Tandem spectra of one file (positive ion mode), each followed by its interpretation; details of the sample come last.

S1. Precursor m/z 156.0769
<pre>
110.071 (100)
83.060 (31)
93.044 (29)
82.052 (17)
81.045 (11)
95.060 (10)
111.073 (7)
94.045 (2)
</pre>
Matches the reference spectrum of histidine. Formula C6H9N3O2, ion [M+H]+, structure NC(Cc1cnc[nH]1)C(=O)O. tR 13 s.
Fragment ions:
  110.071 C5H8N3+ histidine immonium
  95.060 C5H7N2+
  93.044 C5H5N2+
  83.060 C4H7N2+ (piece *Cc1cnc[nH]1)
  81.045 C4H5N2+ (piece *Cc1cnc[nH]1)

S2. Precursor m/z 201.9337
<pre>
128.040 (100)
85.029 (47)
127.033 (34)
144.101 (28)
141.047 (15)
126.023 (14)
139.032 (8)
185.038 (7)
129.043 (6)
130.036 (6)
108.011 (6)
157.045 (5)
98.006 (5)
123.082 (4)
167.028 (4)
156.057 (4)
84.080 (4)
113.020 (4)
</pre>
No confident match or formula. tR 15 s.

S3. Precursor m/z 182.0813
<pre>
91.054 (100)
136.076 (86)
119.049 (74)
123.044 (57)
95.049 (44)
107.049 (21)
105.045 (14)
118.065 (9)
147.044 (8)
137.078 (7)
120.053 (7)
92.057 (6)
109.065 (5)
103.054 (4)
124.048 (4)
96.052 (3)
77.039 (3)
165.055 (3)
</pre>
C9H11NO3, seen as [M+H]+. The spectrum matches Tyrosine, C(c1ccc(O)cc1)C(N)C(=O)O (MSI level 2). tR 20 s.
Fragment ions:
  165.055 C9H9O3+
  147.044 C9H7O2+
  136.076 C8H10NO+ tyrosine immonium
  123.044 C7H7O2+
  119.049 C8H7O+
  118.065 C8H8N+
  109.065 C7H9O+ (piece *Cc1ccc(O)cc1)
  107.049 C7H7O+ hydroxybenzyl
  103.054 C8H7+
  95.049 C6H7O+ (piece *c1ccc(O)cc1)
  91.054 C7H7+ benzyl/tropylium
  77.039 C6H5+ phenyl

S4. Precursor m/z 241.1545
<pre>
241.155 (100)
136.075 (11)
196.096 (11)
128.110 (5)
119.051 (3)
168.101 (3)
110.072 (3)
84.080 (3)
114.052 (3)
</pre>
The ion is C12H21N2O3+. Likely class: Carboxylic acids and derivatives. tR 25 s.
Fragment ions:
  241.155 precursor
  196.096 C10H14NO3+
  168.101 C9H14NO2+
  136.075 C8H10NO+

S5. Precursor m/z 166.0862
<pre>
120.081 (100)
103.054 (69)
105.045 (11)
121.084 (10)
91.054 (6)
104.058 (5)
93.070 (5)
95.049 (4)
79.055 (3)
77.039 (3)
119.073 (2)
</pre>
Level 2: Phenylalanine | C9H11NO2 | [M+H]+ | NC(Cc1ccccc1)C(=O)O. Compound class: Organic acids and derivatives / Carboxylic acids and derivatives. tR 29 s.
Fragment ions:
  120.081 C8H10N+ phenylalanine immonium
  103.054 C8H7+
  95.049 C6H7O+
  93.070 C7H9+ (piece *Cc1ccccc1)
  91.054 C7H7+ benzyl/tropylium
  79.055 C6H7+ (piece *c1ccccc1)

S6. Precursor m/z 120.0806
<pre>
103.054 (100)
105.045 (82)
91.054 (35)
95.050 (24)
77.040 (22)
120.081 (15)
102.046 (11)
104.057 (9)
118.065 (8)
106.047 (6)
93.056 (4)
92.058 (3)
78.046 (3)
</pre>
The ion is C8H10N+. Possibly formed in the source. tR 31 s.
Fragment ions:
  120.081 precursor
  103.054 C8H7+
  102.046 C8H6+•
  91.054 C7H7+
  77.040 C6H5+

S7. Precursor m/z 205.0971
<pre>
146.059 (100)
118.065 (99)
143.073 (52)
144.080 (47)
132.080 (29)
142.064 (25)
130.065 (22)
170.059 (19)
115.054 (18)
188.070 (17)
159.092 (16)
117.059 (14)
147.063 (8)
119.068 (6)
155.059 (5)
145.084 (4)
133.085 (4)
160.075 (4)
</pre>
Putatively Tryptophan (C11H12N2O2, [M+H]+): NC(Cc1c[nH]c2ccccc12)C(=O)O. Class: Organoheterocyclic compounds > Indoles and derivatives. tR 52 s.
Fragment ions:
  188.070 C11H10NO2+
  170.059 C11H8NO+
  159.092 C10H11N2+ tryptophan immonium
  146.059 C9H8NO+
  144.080 C10H10N+
  143.073 C10H9N+•
  132.080 C9H10N+ (piece *Cc1c[nH]c2ccccc12)
  130.065 C9H8N+ indolylmethyl (quinolinium)
  118.065 C8H8N+ (piece *c1c[nH]c2ccccc12)
  115.054 C9H7+

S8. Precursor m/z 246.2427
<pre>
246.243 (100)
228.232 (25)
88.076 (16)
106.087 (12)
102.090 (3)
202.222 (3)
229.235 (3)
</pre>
The ion is C14H32NO2+. Likely class: Fatty Acyls. tR 303 s.
Fragment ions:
  246.243 precursor
  228.232 C14H30NO+

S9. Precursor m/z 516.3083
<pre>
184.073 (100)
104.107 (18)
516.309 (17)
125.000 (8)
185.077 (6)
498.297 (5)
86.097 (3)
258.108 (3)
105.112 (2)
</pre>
LPC 18:4, C26H46NO7P, [M+H]+; lysophosphatidylcholine by its class-specific fragments. tR 375 s.
Fragment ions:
  516.309 precursor
  498.297 C26H45NO6P+
  125.000 C2H6O4P+
  104.107 C5H14NO+

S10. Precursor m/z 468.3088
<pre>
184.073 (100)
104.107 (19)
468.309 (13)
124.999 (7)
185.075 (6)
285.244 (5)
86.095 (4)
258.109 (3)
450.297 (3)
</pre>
Level 3: LPC 14:0 | C22H46NO7P | [M+H]+. tR 385 s.
Fragment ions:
  468.309 precursor
  124.999 C2H6O4P+
  104.107 C5H14NO+

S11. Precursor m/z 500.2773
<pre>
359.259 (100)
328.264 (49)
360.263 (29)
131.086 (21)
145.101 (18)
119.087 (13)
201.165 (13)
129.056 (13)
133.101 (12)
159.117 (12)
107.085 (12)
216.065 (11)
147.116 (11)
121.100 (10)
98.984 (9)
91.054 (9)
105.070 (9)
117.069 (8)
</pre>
Lipid: LPE 20:5 (C25H42NO7P, [M+H]+). tR 390 s.
Fragment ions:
  359.259 C23H35O3+
  328.264 C22H34NO+
  216.065 C12H10NO3+
  159.117 C12H15+
  147.116 C11H15+
  145.101 C11H13+
  133.101 C10H13+
  131.086 C10H11+
  117.069 C9H9+
  107.085 C8H11+
  105.070 C8H9+
  98.984 H4O4P+
  91.054 C7H7+

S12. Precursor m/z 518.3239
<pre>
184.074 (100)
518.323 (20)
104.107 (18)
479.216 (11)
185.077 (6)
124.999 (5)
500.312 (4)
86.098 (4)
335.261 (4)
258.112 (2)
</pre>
Level 3: LPC 18:3 | C26H48NO7P | [M+H]+. tR 390 s.
Fragment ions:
  518.323 precursor
  124.999 C2H6O4P+
  104.107 C5H14NO+

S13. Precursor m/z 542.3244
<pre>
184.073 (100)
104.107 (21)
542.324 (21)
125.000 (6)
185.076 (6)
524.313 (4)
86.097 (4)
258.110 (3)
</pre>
[M+H]+ of LPC 20:5, C28H48NO7P (rule-based lipid annotation). tR 392 s.
Fragment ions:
  542.324 precursor
  125.000 C2H6O4P+
  104.107 C5H14NO+

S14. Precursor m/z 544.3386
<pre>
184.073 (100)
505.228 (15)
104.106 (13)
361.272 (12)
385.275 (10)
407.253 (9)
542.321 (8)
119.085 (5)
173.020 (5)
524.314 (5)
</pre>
Fragments are those of a lysophosphatidylcholine. Mass fits LPC 20:4, C28H50NO7P, as [M+H]+. tR 401 s.
Fragment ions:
  385.275 C25H37O3+
  173.020 C3H10O6P+
  119.085 C9H11+
  104.106 C5H14NO+

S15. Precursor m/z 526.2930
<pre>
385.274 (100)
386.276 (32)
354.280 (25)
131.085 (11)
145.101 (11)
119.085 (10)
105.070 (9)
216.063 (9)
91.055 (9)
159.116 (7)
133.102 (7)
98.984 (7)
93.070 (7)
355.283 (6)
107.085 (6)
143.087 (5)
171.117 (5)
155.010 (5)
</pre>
[M+H]+ of LPE 22:6, C27H44NO7P (rule-based lipid annotation). tR 406 s.
Fragment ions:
  385.274 C25H37O3+
  354.280 C24H36NO+
  216.063 C5H15NO6P+
  171.117 C13H15+
  159.116 C12H15+
  155.010 C3H8O5P+
  145.101 C11H13+
  133.102 C10H13+
  131.085 C10H11+
  119.085 C9H11+
  107.085 C8H11+
  105.070 C8H9+
  98.984 H4O4P+
  93.070 C7H9+
  91.055 C7H7+

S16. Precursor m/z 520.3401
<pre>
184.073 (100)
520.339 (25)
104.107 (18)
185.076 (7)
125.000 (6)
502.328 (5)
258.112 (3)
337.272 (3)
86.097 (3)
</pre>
LPC 18:2, C26H50NO7P, [M+H]+; lysophosphatidylcholine by its class-specific fragments. tR 408 s.
Fragment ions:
  520.339 precursor
  502.328 C26H49NO6P+
  125.000 C2H6O4P+
  104.107 C5H14NO+

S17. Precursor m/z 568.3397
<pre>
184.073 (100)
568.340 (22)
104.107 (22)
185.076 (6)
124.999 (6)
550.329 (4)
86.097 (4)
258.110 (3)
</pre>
LPC 22:6, C30H50NO7P, [M+H]+; lysophosphatidylcholine by its class-specific fragments. tR 410 s.
Fragment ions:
  568.340 precursor
  124.999 C2H6O4P+
  104.107 C5H14NO+

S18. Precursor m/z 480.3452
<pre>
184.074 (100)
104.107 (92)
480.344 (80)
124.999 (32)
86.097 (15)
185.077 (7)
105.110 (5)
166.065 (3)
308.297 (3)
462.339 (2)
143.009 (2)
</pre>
The ion is C24H51NO6P+. Likely class: Glycerophospholipids. tR 415 s.
Fragment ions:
  480.344 precursor
  124.999 C2H6O4P+
  104.107 C5H14NO+
  86.097 C5H12N+

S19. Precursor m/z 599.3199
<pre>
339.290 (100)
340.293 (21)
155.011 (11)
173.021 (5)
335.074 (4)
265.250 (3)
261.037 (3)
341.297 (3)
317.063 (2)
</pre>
Likely formula C27H51O12P ([M+H]+, ion C27H52O12P+). Likely class: Glycerophospholipids. tR 415 s.
Fragment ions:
  339.290 C21H39O3+
  335.074 C9H20O11P+
  173.021 C3H10O6P+
  155.011 C3H8O5P+

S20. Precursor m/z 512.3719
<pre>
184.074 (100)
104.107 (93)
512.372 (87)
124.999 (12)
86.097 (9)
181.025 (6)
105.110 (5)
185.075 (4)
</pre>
The ion is C25H55NO7P+. Likely class: Glycerophospholipids. tR 417 s.
Fragment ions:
  512.372 precursor
  181.025 C5H10O5P+
  124.999 C2H6O4P+
  104.107 C5H14NO+
  86.097 C5H12N+

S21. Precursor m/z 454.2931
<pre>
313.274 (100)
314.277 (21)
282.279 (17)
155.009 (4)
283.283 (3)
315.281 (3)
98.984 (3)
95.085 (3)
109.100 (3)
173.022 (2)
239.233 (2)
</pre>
Level 3: LPE 16:0 | C21H44NO7P | [M+H]+. tR 418 s.
Fragment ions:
  313.274 C19H37O3+
  282.279 C18H36NO+

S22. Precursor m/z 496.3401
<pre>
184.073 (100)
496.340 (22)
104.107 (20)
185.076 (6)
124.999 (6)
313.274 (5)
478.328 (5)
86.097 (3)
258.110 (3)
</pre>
Fragments are those of a lysophosphatidylcholine. Mass fits LPC 16:0, C24H50NO7P, as [M+H]+. tR 419 s.
Fragment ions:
  496.340 precursor
  478.328 C24H49NO6P+
  313.274 C19H37O3+
  124.999 C2H6O4P+
  104.107 C5H14NO+

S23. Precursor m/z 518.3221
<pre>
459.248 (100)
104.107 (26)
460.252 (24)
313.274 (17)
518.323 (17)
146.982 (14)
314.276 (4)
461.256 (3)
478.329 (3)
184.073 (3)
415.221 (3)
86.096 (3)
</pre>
Level 3: C24H50NO7P | [M+Na]+ | LPC 16:0 or isomer. The spectrum gives chain length, not branching or attachment site. tR 420 s.
Fragment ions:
  518.323 precursor
  459.248 C21H41NaO7P+
  415.221 C19H37NaO6P+
  313.274 C19H37O3+
  146.982 C2H5NaO4P+
  104.107 C5H14NO+
  86.096 C5H12N+

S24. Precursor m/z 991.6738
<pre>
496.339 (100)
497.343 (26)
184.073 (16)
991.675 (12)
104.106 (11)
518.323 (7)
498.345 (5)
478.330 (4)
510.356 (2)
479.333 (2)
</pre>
The ion is C48H101N2O14P2+. Likely class: Glycerophospholipids. tR 422 s.
Fragment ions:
  991.675 precursor
  518.323 C26H49NO7P+
  496.339 C24H51NO7P+
  104.106 C5H14NO+

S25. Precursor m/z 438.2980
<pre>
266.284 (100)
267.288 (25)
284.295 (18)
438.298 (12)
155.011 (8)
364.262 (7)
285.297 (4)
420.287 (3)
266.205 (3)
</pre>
[M+H]+ of C21H44NO6P. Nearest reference: LPE O-16:1; the fit is partial. Compound class: ether lysophosphatidylethanolamine. tR 428 s.
Fragment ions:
  438.298 precursor
  420.287 C21H43NO5P+
  364.262 C18H39NO4P+
  284.295 C18H38NO+
  266.284 C18H36N+
  155.011 C3H8O5P+

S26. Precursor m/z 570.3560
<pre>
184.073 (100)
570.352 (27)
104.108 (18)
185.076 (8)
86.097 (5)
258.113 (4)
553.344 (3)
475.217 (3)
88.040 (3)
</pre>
Fragments are those of a lysophosphatidylcholine. Mass fits LPC 22:5, C30H52NO7P, as [M+H]+. tR 428 s.
Fragment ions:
  570.352 precursor
  104.108 C5H14NO+
  86.097 C5H12N+

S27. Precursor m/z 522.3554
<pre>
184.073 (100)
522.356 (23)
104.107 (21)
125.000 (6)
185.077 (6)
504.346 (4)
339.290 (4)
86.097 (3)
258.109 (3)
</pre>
lysophosphatidylcholine; LPC 18:1; C26H52NO7P; [M+H]+. tR 431 s.
Fragment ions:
  522.356 precursor
  125.000 C2H6O4P+
  104.107 C5H14NO+

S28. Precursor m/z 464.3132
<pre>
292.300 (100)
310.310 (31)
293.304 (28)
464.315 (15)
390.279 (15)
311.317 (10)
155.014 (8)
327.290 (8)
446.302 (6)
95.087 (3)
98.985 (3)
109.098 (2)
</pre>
Likely formula C23H46NO6P ([M+H]+, ion C23H47NO6P+). Likely class: Glycerophospholipids. tR 437 s.
Fragment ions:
  464.315 precursor
  446.302 C23H45NO5P+
  327.290 C20H39O3+
  310.310 C20H40NO+
  292.300 C20H38N+
Candidates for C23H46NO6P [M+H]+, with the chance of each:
  CCCCCC=CCC=CCCCCCCCCNCCOP(=O)(O)OCC(O)CO (in silico): 0.14
  something else: 0.86

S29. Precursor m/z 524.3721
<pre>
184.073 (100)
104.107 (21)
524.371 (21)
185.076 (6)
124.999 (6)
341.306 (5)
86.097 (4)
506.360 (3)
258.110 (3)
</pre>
Lipid: LPC 18:0 (C26H54NO7P, [M+H]+). Branching and the place of the chain on the backbone are not determined. tR 459 s.
Fragment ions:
  524.371 precursor
  341.306 C21H41O3+
  124.999 C2H6O4P+
  104.107 C5H14NO+

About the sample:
Source given for the study: food metagenome
MS platform: maXis
Sample: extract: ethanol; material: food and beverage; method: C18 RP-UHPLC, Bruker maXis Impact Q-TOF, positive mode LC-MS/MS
Title: Global Foodomics dataset 3500
Keywords: food
MassIVE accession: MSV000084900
